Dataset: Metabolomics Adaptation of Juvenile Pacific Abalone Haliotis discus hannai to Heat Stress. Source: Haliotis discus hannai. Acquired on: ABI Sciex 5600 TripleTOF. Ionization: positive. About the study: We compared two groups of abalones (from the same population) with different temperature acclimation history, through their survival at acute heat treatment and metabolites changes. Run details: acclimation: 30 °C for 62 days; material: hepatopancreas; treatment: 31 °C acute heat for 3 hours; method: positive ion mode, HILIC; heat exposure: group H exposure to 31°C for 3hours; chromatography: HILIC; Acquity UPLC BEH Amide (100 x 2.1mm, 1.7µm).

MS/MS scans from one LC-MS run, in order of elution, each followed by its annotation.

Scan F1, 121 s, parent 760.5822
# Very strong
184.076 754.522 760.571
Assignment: Lipid: PC 34:1 (C42H82NO8P, [M+H]+).

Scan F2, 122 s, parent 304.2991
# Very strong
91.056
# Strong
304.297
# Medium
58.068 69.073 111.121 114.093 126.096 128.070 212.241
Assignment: Composition C21H38N+; not identified further.
Peak assignments: 91.056 C7H7+; 212.241 C14H30N+ (C7H8 lost)

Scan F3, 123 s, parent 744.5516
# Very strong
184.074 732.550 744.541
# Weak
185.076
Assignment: Composition C41H79NO8P+; not identified further. Likely class: Glycerophospholipids.
Peak assignments: 184.074 C5H15NO4P+
